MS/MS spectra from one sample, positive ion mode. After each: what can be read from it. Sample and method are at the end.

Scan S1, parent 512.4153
89.0613 [67]
133.0867 [121] = C6H13O3+
177.1111 [54] = C8H17O4+
221.1379 [13]
239.1476 [19]
283.1757 [20] = C12H27O7+
327.2011 [494] = C14H31O8+ (C12H27N lost)
495.3918 [74] = C26H55O8+ (NH3 lost)
512.4148 [999] = C26H58NO8+ precursor
Annotation?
Likely formula C26H54O8 ([M+NH4]+, ion C26H58NO8+). Confidence 0.97. Retention time: 94 s.
Possible structures for C26H54O8 [M+NH4]+ (probability): 14% Dodecylheptaglycol, CCCCCCCCCCCCOCCOCCOCCOCCOCCOCCOCCO; 7% CCCCCCCCCCC(C)OCCOCCOCCOCCOCCOCCOCCO (in silico); 6% CCCCCCCC(CCCC)OCCOCCOCCOCCOCCOCCOCCO; 73% not listed

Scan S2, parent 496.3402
86.0988 [63]
104.1086 [230]
125.0009 [105] = C2H6O4P+
166.0633 [44] = C5H13NO3P+
184.0731 [758] = C5H15NO4P+
258.1107 [52] = C8H21NO6P+
313.2744 [123] = C19H37O3+ (C5H14NO4P lost)
419.2574 [48] = C21H40O6P+ (C3H11NO lost)
478.3292 [655] = C24H49NO6P+ (H2O lost)
496.3386 [999] = C24H51NO7P+ precursor
What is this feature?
[M+H]+ of LPC 16:0, C24H50NO7P (rule-based lipid annotation). Retention time: 100 s.

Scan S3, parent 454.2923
62.0618 [22]
282.2791 [89] = C18H36NO+ (C3H9O6P lost)
313.2744 [999] = C19H37O3+ (C2H8NO4P lost)
393.2393 [88] = C19H38O6P+ (C2H7NO lost)
436.2831 [316] = C21H43NO6P+ (H2O lost)
454.2933 [864] = C21H45NO7P+ precursor
Best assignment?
Level 3: LPE 16:0 | C21H44NO7P | [M+H]+. Retention time: 108 s.

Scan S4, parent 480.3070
265.2519 [32]
308.2957 [97] = C20H38NO+ (C3H9O6P lost)
339.2899 [999] = C21H39O3+ (C2H8NO4P lost)
419.2559 [60] = C21H40O6P+ (C2H7NO lost)
462.2988 [314] = C23H45NO6P+ (H2O lost)
480.3087 [799] = C23H47NO7P+ precursor
Best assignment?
Fragments are those of a lysophosphatidylethanolamine. Mass fits LPE 18:1, C23H46NO7P, as [M+H]+. Retention time: 114 s.

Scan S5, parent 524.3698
86.0985 [45]
104.1083 [169]
125.0009 [79] = C2H6O4P+
184.0735 [540] = C5H15NO4P+
258.1107 [48] = C8H21NO6P+
341.3066 [103] = C21H41O3+ (C5H14NO4P lost)
447.2887 [46] = C23H44O6P+ (C3H11NO lost)
506.3611 [654] = C26H53NO6P+ (H2O lost)
522.6992 [36]
524.3710 [999] = C26H55NO7P+ precursor
What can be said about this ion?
Lipid: LPC 18:0 (C26H54NO7P, [M+H]+). Retention time: 148 s.

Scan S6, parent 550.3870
104.1073 [42] = C5H14NO+
119.0852 [26] = C9H11+
120.0900 [15]
124.9994 [9] = C2H6O4P+
133.0644 [7]
184.0729 [180] = C5H15NO4P+
367.3250 [7]
532.3771 [82] = C28H55NO6P+ (H2O lost)
533.2800 [138]
550.3865 [999] = C28H57NO7P+ precursor
Best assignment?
Fragments are those of a lysophosphatidylcholine. Mass fits LPC 20:1, C28H56NO7P, as [M+H]+. Retention time: 160 s.

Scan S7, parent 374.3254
95.0869 [44]
121.1020 [108] = C9H13+
135.1176 [113] = C10H15+
149.1318 [60] = C11H17+
247.2413 [284] = C18H31+ (C3H13NO4 lost)
265.2532 [756] = C18H33O+ (C3H11NO3 lost)
283.2628 [120] = C18H35O2+ (C3H9NO2 lost)
339.2901 [936] = C21H39O3+ (H2O + NH3 lost)
357.3011 [999] = C21H41O4+ (NH3 lost)
374.3271 [304] = C21H44NO4+ precursor
Annotation?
[M+NH4]+ of MG 18:1, C21H40O4. Confidence 0.91. Retention time: 175 s.

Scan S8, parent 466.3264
84.0825 [13]
155.0106 [21] = C3H8O5P+
239.1502 [11]
294.3169 [332] = C20H40N+ (C3H9O6P lost)
312.3248 [163] = C20H42NO+ (C3H7O5P lost)
392.2964 [33]
423.2830 [24]
448.3180 [164] = C23H47NO5P+ (H2O lost)
449.1149 [21]
466.3296 [999] = C23H49NO6P+ precursor
Annotation?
Likely formula C23H48NO6P ([M+H]+, ion C23H49NO6P+). Confidence 0.98. Retention time: 176 s.

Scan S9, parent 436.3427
71.0906 [60]
113.1292 [41]
121.0362 [33]
149.0235 [777] = C8H5O3+
167.0336 [184] = C8H7O4+
279.1571 [133]
327.0482 [51]
391.2834 [657] = C24H39O4+ (C2H7N lost)
419.3504 [91]
436.3430 [999] = C26H46NO4+ precursor
Which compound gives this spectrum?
Likely formula C26H42O4 ([M+NH4]+, ion C26H46NO4+). Confidence 0.94. Retention time: 206 s.

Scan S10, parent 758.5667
88.1127 [30] = C5H14N+
184.0726 [193] = C5H15NO4P+
617.1824 [6]
630.1970 [6]
723.5405 [6]
756.1495 [5]
758.5701 [999] = C42H81NO8P+ precursor
Best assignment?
Fragments are those of a phosphatidylcholine. Mass fits PC 34:2, C42H80NO8P, as [M+H]+. Retention time: 217 s.

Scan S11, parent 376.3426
57.0727 [25]
71.0883 [30]
81.0717 [29]
95.0866 [33]
267.2678 [186] = C18H35O+ (C3H11NO3 lost)
285.2790 [80] = C18H37O2+ (C3H9NO2 lost)
340.2374 [27]
341.3055 [999] = C21H41O3+ (H2O + NH3 lost)
359.3161 [510] = C21H43O4+ (NH3 lost)
376.3429 [137] = C21H46NO4+ precursor
Annotation?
Likely formula C21H42O4 ([M+NH4]+, ion C21H46NO4+). Confidence 1.00. Retention time: 222 s.

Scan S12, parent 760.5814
184.0729 [163] = C5H15NO4P+
285.2430 [23] = C17H33O3+
311.2577 [27] = C19H35O3+
313.2726 [34] = C19H37O3+
339.2909 [27] = C21H39O3+
549.4862 [310] = C35H65O4+
567.5002 [23] = C35H67O5+ (C7H16NO3P lost)
619.4691 [68] = C34H68O7P+ (C8H15NO lost)
742.5430 [8]
760.5776 [999] = C42H83NO8P+ precursor
Identity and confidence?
[M+H]+ of PC 34:1, C42H82NO8P (rule-based lipid annotation). Retention time: 309 s.

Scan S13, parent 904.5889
341.3052 [66] = C21H41O3+
627.5324 [999] = C41H71O4+
887.5626 [134] = C47H84O13P+ (NH3 lost)
904.5892 [105] = C47H87NO13P+ precursor
What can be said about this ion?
Likely formula C47H83O13P ([M+NH4]+, ion C47H87NO13P+). Class: Glycerophospholipids. Confidence 0.99. Retention time: 353 s.

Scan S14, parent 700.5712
252.2680 [45] = C17H34N+
264.2690 [468] = C18H34N+
282.2806 [61] = C18H36NO+
490.4957 [30]
502.4982 [154] = C34H64NO+ (C6H14O7 lost)
504.5131 [38]
520.5084 [557] = C34H66NO2+ (C6H12O6 lost)
538.5181 [71] = C34H68NO3+ (C6H10O5 lost)
682.5600 [999] = C40H76NO7+ (H2O lost)
700.5708 [317] = C40H78NO8+ precursor
Identity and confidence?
HexCer 18:1;O2/16:0, C40H77NO8, [M+H]+; hexosylceramide by its class-specific fragments. Retention time: 368 s.

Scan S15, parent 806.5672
86.0982 [13]
125.0000 [33] = C2H6O4P+
184.0723 [248] = C5H15NO4P+
184.8575 [16]
184.9612 [11]
185.0678 [9]
185.1673 [15]
496.3396 [16]
803.9872 [45]
806.5651 [999] = C46H81NO8P+ precursor
Annotation?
Level 3: PC 38:6 | C46H80NO8P | [M+H]+. Retention time: 372 s.

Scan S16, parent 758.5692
86.0984 [18]
125.0003 [43] = C2H6O4P+
184.0729 [353] = C5H15NO4P+
184.8566 [18]
184.9623 [19]
185.1682 [18]
496.3391 [22] = C24H51NO7P+
575.5024 [10]
756.1427 [46]
758.5657 [999] = C42H81NO8P+ precursor
Best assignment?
Fragments are those of a phosphatidylcholine. Mass fits PC 34:2, C42H80NO8P, as [M+H]+. Sum composition; the individual chains are not resolved. Retention time: 379 s.

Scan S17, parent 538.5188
252.2685 [66] = C17H34N+
264.2691 [782] = C18H34N+
282.2787 [105] = C18H36NO+
490.5042 [25]
502.4990 [100] = C34H64NO+ (2 H2O lost)
520.5081 [999] = C34H66NO2+ (H2O lost)
538.5188 [196] = C34H68NO3+ precursor
Identity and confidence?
ceramide; Cer 18:1;O2/16:0; C34H67NO3; [M+H]+. Retention time: 412 s.

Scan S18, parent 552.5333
252.2690 [196] = C17H34N+
264.2683 [999] = C18H34N+
270.2794 [45] = C17H36NO+
282.2796 [280] = C18H36NO+
504.5132 [84] = C34H66NO+ (CH4O2 lost)
516.5136 [264] = C35H66NO+ (2 H2O lost)
534.5225 [855] = C35H68NO2+ (H2O lost)
552.5333 [238] = C35H70NO3+ precursor
Which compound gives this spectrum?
ceramide; Cer 18:1;O2/17:0; C35H69NO3; [M+H]+. Retention time: 427 s.

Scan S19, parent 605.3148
215.1432 [62] = C15H19O+
223.0519 [122] = C11H12O3P+
271.2061 [153] = C19H27O+
279.1147 [350] = C15H20O3P+
297.1252 [64]
335.1777 [280] = C19H28O3P+
343.0858 [51]
493.1920 [54]
549.2529 [75]
605.3141 [999] = C33H51O6P2+ precursor
What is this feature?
[M+H]+ of C33H50O6P2. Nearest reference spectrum Bis (2,4-di-tert-butylphenyl) pentaerythritol diphosphite, CC(C)(C)c1ccc(OP2OCC3(CO2)COP(Oc2ccc(C(C)(C)C)cc2C(C)(C)C)OC3)c(C(C)(C)C)c1; the fit is partial, so an isomer is as likely. Retention time: 431 s.

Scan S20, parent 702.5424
266.2839 [20]
279.2680 [24]
313.2743 [278] = C19H37O3+
339.2904 [622] = C21H39O3+
364.2625 [269]
390.2775 [150] = C20H41NO4P+
462.2982 [40] = C23H45NO6P+
561.5242 [248] = C37H69O3+ (C2H8NO4P lost)
684.5340 [31] = C39H75NO6P+ (H2O lost)
702.5424 [999] = C39H77NO7P+ precursor
Annotation?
Likely formula C39H76NO7P ([M+H]+, ion C39H77NO7P+). Confidence 1.00. Retention time: 432 s.

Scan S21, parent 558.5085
285.2430 [524] = C17H33O3+
313.2744 [560] = C19H37O3+
523.4726 [999] = C33H63O4+ (H2O + NH3 lost)
541.4852 [58] = C33H65O5+ (NH3 lost)
558.5107 [217] = C33H68NO5+ precursor
What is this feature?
Level 3: DG 14:0_16:0 | C33H64O5 | [M+NH4]+. Retention time: 439 s.

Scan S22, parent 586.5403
239.2374 [29]
257.2483 [22]
313.2739 [999] = C19H37O3+
551.5027 [844] = C35H67O4+ (H2O + NH3 lost)
569.5148 [64] = C35H69O5+ (NH3 lost)
586.5413 [170] = C35H72NO5+ precursor
Best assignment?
Level 3: DG 16:0_16:0 | C35H68O5 | [M+NH4]+. Retention time: 469 s.

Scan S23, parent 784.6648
184.0735 [72]
264.2690 [242] = C18H34N+
282.2794 [34]
574.5914 [25]
586.5912 [148] = C40H76NO+ (C6H14O7 lost)
588.6053 [30]
604.6012 [513] = C40H78NO2+ (C6H12O6 lost)
622.6124 [73] = C40H80NO3+ (C6H10O5 lost)
766.6532 [999] = C46H88NO7+ (H2O lost)
784.6558 [309]
Which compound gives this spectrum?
Likely formula C46H89NO8 ([M+H]+, ion C46H90NO8+). Confidence 1.00. Retention time: 473 s.

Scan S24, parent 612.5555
239.2370 [69] = C16H31O+
257.2478 [48] = C16H33O2+
265.2527 [88] = C18H33O+
313.2725 [751] = C19H37O3+
339.2880 [769] = C21H39O3+
577.5154 [999] = C37H69O4+ (H2O + NH3 lost)
579.0947 [49]
579.4537 [160]
595.5266 [137] = C37H71O5+ (NH3 lost)
612.5530 [126] = C37H74NO5+ precursor
Which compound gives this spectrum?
[M+NH4]+ of DG 16:0_18:1, C37H70O5 (rule-based lipid annotation). Retention time: 475 s.

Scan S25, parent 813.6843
86.0985 [19]
125.0002 [48] = C2H6O4P+
184.0726 [533] = C5H15NO4P+
184.9623 [15]
795.6725 [111] = C47H92N2O5P+ (H2O lost)
811.0760 [37]
813.6796 [999] = C47H94N2O6P+ precursor
What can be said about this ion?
Level 3: SM 42:2;O2 | C47H93N2O6P | [M+H]+. Retention time: 476 s.

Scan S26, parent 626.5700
313.2740 [67] = C19H37O3+
327.2899 [534] = C20H39O3+
339.2898 [574] = C21H39O3+
353.3051 [78] = C22H41O3+
591.5333 [999] = C38H71O4+ (H2O + NH3 lost)
609.5453 [91] = C38H73O5+ (NH3 lost)
626.5699 [263] = C38H76NO5+ precursor
Which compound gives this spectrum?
Head-group and chain ions give diacylglycerol: DG 17:0_18:1, C38H72O5, [M+NH4]+. Retention time: 490 s.

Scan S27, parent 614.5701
313.2741 [275] = C19H37O3+
341.3056 [303] = C21H41O3+
579.5325 [999] = C37H71O4+ (H2O + NH3 lost)
597.5443 [47] = C37H73O5+ (NH3 lost)
614.5698 [118] = C37H76NO5+ precursor
What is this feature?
Fragments are those of a diacylglycerol. Mass fits DG 16:0_18:0, C37H72O5, as [M+NH4]+. Retention time: 502 s.

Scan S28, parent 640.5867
265.2533 [26]
313.2747 [36]
339.2890 [539] = C21H39O3+
341.3045 [539] = C21H41O3+
367.3212 [39]
605.5479 [999] = C39H73O4+ (H2O + NH3 lost)
623.5594 [96] = C39H75O5+ (NH3 lost)
640.5845 [116] = C39H78NO5+ precursor
What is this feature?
Lipid: DG 18:0_18:1 (C39H74O5, [M+NH4]+). Retention time: 506 s.

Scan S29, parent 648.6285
252.2696 [158] = C17H34N+
264.2688 [559] = C18H34N+
282.2798 [239] = C18H36NO+
366.3749 [22]
600.6075 [134] = C41H78NO+ (CH4O2 lost)
612.6068 [460] = C42H78NO+ (2 H2O lost)
630.6161 [999] = C42H80NO2+ (H2O lost)
648.6262 [249] = C42H82NO3+ precursor
What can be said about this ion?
Lipid: Cer 18:1;O2/24:1 (C42H81NO3, [M+H]+). Retention time: 508 s.

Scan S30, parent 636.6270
250.2532 [46] = C17H32N+
252.2690 [122] = C17H34N+
264.2684 [539] = C18H34N+
282.2795 [192] = C18H36NO+
354.3736 [46] = C23H48NO+
588.6078 [85] = C40H78NO+ (CH4O2 lost)
600.6074 [322] = C41H78NO+ (2 H2O lost)
618.6160 [999] = C41H80NO2+ (H2O lost)
636.6267 [257] = C41H82NO3+ precursor
Annotation?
Lipid: Cer 18:1;O2/23:0 (C41H81NO3, [M+H]+). Retention time: 518 s.

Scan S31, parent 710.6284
265.2526 [18]
409.3317 [294] = C25H45O4+
411.3468 [457] = C25H47O4+
437.3626 [418] = C27H49O4+
439.3773 [14]
549.4886 [15]
577.5188 [378] = C37H69O4+ (C6H15NO2 lost)
605.5498 [295] = C39H73O4+ (C4H11NO2 lost)
693.6075 [16]
710.6284 [999] = C43H84NO6+ precursor
What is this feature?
Level 3: TG 40:1 | C43H80O6 | [M+NH4]+. Retention time: 553 s.

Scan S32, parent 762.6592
463.3788 [164] = C29H51O4+
465.3941 [174] = C29H53O4+
489.3946 [151] = C31H53O4+
491.4109 [166] = C31H55O4+
519.4403 [90] = C33H59O4+
547.4729 [172] = C35H63O4+
573.4886 [76] = C37H65O4+ (C10H23NO2 lost)
575.5042 [354] = C37H67O4+ (C10H21NO2 lost)
601.5203 [97] = C39H69O4+ (C8H19NO2 lost)
762.6562 [999] = C47H88NO6+ precursor
Which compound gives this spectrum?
triacylglycerol; TG 44:3; C47H84O6; [M+NH4]+. Retention time: 559 s.

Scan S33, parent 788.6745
184.0736 [826]
489.3951 [436] = C31H53O4+
491.4092 [642] = C31H55O4+
493.4256 [205] = C31H57O4+
517.4254 [445] = C33H57O4+
547.4702 [346] = C35H63O4+
573.4877 [733] = C37H65O4+
575.5049 [245] = C37H67O4+
601.5187 [999] = C39H69O4+ (C10H21NO2 lost)
771.6493 [230] = C49H87O6+ (NH3 lost)
Best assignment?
[M+NH4]+ of TG 46:4, C49H86O6 (rule-based lipid annotation). Retention time: 564 s.

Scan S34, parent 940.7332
577.5180 [106] = C37H69O4+
595.4697 [119] = C39H63O4+
601.5175 [78] = C39H69O4+
603.5297 [42]
621.4877 [104] = C41H65O4+
625.5137 [43]
641.5131 [36] = C41H69O5+
905.7523 [38]
923.7616 [109]
940.7445 [999] = C61H98NO6+ precursor
Best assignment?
[M+NH4]+ of TG 58:12, C61H94O6 (rule-based lipid annotation). Retention time: 575 s.

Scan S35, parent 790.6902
491.4079 [446] = C31H55O4+
493.4233 [668] = C31H57O4+
517.4238 [453] = C33H57O4+
519.4387 [645] = C33H59O4+
545.4547 [210] = C35H61O4+
547.4699 [445] = C35H63O4+
573.4857 [386] = C37H65O4+
575.5010 [973] = C37H67O4+
601.5167 [319] = C39H69O4+ (C10H23NO2 lost)
790.6863 [999] = C49H92NO6+ precursor
What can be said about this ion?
Lipid: TG 46:3 (C49H88O6, [M+NH4]+). Retention time: 576 s.

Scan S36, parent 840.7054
519.4401 [171] = C33H59O4+
521.4556 [151] = C33H61O4+
543.4393 [172] = C35H59O4+
569.4545 [198] = C37H61O4+
573.4859 [476] = C37H65O4+
575.5015 [171] = C37H67O4+
599.5015 [121] = C39H67O4+
601.5175 [177] = C39H69O4+
823.6793 [221] = C53H91O6+ (NH3 lost)
840.7028 [999] = C53H94NO6+ precursor
What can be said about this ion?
[M+NH4]+ of TG 50:6, C53H90O6 (rule-based lipid annotation). Retention time: 577 s.

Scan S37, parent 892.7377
571.4708 [116] = C37H63O4+
573.4861 [242] = C37H65O4+
577.5157 [398] = C37H69O4+
593.5114 [192] = C37H69O5+
595.4704 [223] = C39H63O4+
597.4865 [242] = C39H65O4+
599.5015 [158] = C39H67O4+
619.5271 [482] = C39H71O5+
875.7112 [282] = C57H95O6+ (NH3 lost)
892.7393 [999] = C57H98NO6+ precursor
Annotation?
Level 3: TG 54:8 | C57H94O6 | [M+NH4]+. Only the total of carbons and double bonds is known. Retention time: 580 s.

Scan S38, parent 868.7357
261.2210 [71] = C18H29O+
522.4584 [116]
523.4598 [111]
571.4686 [654] = C37H63O4+
573.4843 [650] = C37H65O4+
597.4840 [674] = C39H65O4+
599.5007 [269] = C39H67O4+
833.7000 [100] = C55H93O5+ (H2O + NH3 lost)
851.7075 [668] = C55H95O6+ (NH3 lost)
868.7318 [999] = C55H98NO6+ precursor
Best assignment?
triacylglycerol; TG 52:6; C55H94O6; [M+NH4]+. Retention time: 584 s.

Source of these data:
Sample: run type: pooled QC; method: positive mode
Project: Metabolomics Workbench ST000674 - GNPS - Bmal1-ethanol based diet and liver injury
Tags: Metabolomics Workbench, ST000674, MS analysis
